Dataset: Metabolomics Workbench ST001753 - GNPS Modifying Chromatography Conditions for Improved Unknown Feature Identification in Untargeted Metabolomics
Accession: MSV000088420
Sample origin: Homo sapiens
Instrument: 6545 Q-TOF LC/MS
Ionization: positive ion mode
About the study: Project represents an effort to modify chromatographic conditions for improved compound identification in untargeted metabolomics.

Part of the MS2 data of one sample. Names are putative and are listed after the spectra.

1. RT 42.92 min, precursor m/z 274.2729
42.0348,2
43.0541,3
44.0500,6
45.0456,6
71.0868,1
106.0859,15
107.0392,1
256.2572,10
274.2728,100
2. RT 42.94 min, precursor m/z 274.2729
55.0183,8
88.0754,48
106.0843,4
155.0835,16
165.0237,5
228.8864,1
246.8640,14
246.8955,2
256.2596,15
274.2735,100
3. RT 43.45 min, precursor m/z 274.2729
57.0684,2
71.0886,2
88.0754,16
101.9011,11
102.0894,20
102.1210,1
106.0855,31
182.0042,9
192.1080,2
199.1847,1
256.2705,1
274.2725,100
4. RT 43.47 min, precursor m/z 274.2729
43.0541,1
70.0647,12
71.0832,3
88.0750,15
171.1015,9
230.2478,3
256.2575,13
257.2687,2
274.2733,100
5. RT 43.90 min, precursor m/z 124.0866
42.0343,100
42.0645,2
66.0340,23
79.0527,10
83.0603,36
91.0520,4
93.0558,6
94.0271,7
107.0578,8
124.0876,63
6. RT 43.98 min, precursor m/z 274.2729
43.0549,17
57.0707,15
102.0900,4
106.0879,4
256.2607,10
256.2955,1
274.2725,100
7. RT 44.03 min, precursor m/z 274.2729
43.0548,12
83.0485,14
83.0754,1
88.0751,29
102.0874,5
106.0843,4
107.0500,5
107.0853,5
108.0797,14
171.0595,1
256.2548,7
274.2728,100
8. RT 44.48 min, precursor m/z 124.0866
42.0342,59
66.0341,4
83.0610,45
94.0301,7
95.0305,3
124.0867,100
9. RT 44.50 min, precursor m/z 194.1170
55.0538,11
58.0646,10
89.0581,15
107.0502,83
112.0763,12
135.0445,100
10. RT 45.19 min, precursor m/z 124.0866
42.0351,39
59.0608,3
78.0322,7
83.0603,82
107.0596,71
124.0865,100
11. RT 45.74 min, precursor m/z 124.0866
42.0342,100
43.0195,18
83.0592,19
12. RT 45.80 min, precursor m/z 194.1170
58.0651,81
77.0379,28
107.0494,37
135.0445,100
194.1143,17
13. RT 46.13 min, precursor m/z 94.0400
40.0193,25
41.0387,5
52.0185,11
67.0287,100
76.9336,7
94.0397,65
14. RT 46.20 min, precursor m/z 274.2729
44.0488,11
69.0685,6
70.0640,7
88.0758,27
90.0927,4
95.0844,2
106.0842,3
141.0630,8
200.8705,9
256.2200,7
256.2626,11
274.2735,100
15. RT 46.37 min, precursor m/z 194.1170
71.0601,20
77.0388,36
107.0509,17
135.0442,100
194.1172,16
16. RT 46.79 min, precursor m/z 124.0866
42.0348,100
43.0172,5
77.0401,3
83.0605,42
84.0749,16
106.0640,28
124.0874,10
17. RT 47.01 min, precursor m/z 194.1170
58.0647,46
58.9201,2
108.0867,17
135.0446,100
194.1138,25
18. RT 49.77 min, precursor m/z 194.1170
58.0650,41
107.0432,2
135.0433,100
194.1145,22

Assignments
1 (274.2729): C16H36NO2+; most likely C16H35NO2 as [M+H]+. No structure assigned.
Fragment ions: 43.0541 C3H7+ | 44.0500 C2H6N+ | 106.0859 C4H12NO2+ | 274.2728 C16H36NO2+ (precursor)
Structure candidates for C16H35NO2 [M+H]+, most likely first: Lauryldiethanolamine, CCCCCCCCCCCCN(CCO)CCO: 47% | not listed: 53%
2 (274.2729): C16H36NO2+; most likely C16H35NO2 as [M+H]+. No structure assigned.
Fragment ions: 55.0183 C3H3O+ | 88.0754 C4H10NO+ | 274.2735 C16H36NO2+ (precursor)
Structure candidates, most likely first: Lauryldiethanolamine, CCCCCCCCCCCCN(CCO)CCO as [M+H]+: 47% | Palmitic acid, CCCCCCCCCCCCCCCC(=O)O as [M+NH4]+: 9% | not listed: 44%
3 (274.2729): The ion is C16H36NO2+.
Fragment ions: 88.0754 C4H10NO+ | 106.0855 C4H12NO2+ | 274.2725 C16H36NO2+ (precursor)
Structure candidates, most likely first: Palmitic acid, CCCCCCCCCCCCCCCC(=O)O as [M+NH4]+: 30% | Lauryldiethanolamine, CCCCCCCCCCCCN(CCO)CCO as [M+H]+: 26% | not listed: 44%
4 (274.2729): The ion is C16H36NO2+.
Fragment ions: 43.0541 C3H7+ | 70.0647 C4H8N+ | 88.0750 C4H10NO+ | 230.2478 C14H32NO+ | 274.2733 C16H36NO2+ (precursor)
Structure candidates, most likely first: Palmitic acid, CCCCCCCCCCCCCCCC(=O)O as [M+NH4]+: 30% | Lauryldiethanolamine, CCCCCCCCCCCCN(CCO)CCO as [M+H]+: 18% | not listed: 52%
5 (124.0866): The ion is C6H10N3+.
Fragment ions: 42.0343 C2H4N+ | 66.0340 C4H4N+ | 83.0603 C4H7N2+ | 124.0876 C6H10N3+ (precursor)
6 (274.2729): The ion is C16H36NO2+.
Fragment ions: 43.0549 C3H7+ | 57.0707 C4H9+ | 274.2725 C16H36NO2+ (precursor)
7 (274.2729): The ion is C16H36NO2+. Likely class: Fatty Acyls.
Fragment ions: 43.0548 C3H7+ | 83.0485 C5H7O+ | 107.0853 C8H11+ | 274.2728 C16H36NO2+ (precursor)
8 (124.0866): The ion is C6H10N3+.
Fragment ions: 42.0342 C2H4N+ | 66.0341 C4H4N+ | 83.0610 C4H7N2+ | 124.0867 C6H10N3+ (precursor)
9 (194.1170): The ion is C11H16NO2+.
Fragment ions: 55.0538 C4H7+ | 58.0646 C3H8N+ | 112.0763 C6H10NO+ | 135.0445 C8H7O2+
10 (124.0866): The ion is C6H10N3+.
Fragment ions: 83.0603 C4H7N2+ | 107.0596 C6H7N2+ | 124.0865 C6H10N3+ (precursor)
11 (124.0866): C6H10N3+; most likely C6H9N3 as [M+H]+. No structure assigned.
Fragment ions: 42.0342 C2H4N+ | 83.0592 C4H7N2+
Structure candidates for C6H9N3 [M+H]+, most likely first: 3,3'-Iminobispropanenitrile, N#CCCNCCC#N: 32% | 2,4,6-trimethyl-1,3,5-triazine, Cc1nc(C)nc(C)n1: 18% | Cyanomethine, Cc1cc(N)nc(C)n1: 7% | not listed: 43%
12 (194.1170): C11H16NO2+; most likely C11H15NO2 as [M+H]+. No structure assigned.
Fragment ions: 58.0651 C3H8N+ | 77.0379 C6H5+ | 107.0494 C7H7O+ | 135.0445 C8H7O2+
Structure candidates for C11H15NO2 [M+H]+, most likely first: Butyl 4-aminobenzoate, CCCCOC(=O)c1ccc(N)cc1: 27% | not listed: 73%
13 (94.0400): C4H4N3+; most likely C4H3N3 as [M+H]+. No structure assigned.
Fragment ions: 52.0185 C3H2N+ | 67.0287 C3H3N2+ | 94.0397 C4H4N3+ (precursor)
14 (274.2729): The ion is C16H36NO2+.
Fragment ions: 44.0488 C2H6N+ | 70.0640 C4H8N+ | 88.0758 C4H10NO+ | 95.0844 C7H11+ | 256.2626 C16H34NO+ | 274.2735 C16H36NO2+ (precursor)
Structure candidates, most likely first: Palmitic acid, CCCCCCCCCCCCCCCC(=O)O as [M+NH4]+: 30% | Lauryldiethanolamine, CCCCCCCCCCCCN(CCO)CCO as [M+H]+: 9% | not listed: 61%
15 (194.1170): The ion is C11H16NO2+.
Fragment ions: 77.0388 C6H5+ | 135.0442 C8H7O2+ | 194.1172 C11H16NO2+ (precursor)
16 (124.0866): The ion is C6H10N3+.
Fragment ions: 42.0348 C2H4N+ | 83.0605 C4H7N2+ | 124.0874 C6H10N3+ (precursor)
17 (194.1170): C11H16NO2+; most likely C11H15NO2 as [M+H]+. No structure assigned.
Fragment ions: 58.0647 C3H8N+ | 135.0446 C8H7O2+
18 (194.1170): C11H16NO2+; most likely C11H15NO2 as [M+H]+. No structure assigned.
Fragment ions: 58.0650 C3H8N+ | 135.0433 C8H7O2+
Structure candidates for C11H15NO2 [M+H]+, most likely first: 1,3-Benzodioxolylbutanamine, CCC(N)Cc1ccc2c(c1)OCO2: 24% | 3-[[ethyl(methyl)amino]methyl]benzoic acid, CCN(C)Cc1cccc(C(=O)O)c1: 8% | CNC(C)Cc1cccc(C(=O)O)c1 (in silico): 3% | not listed: 65%
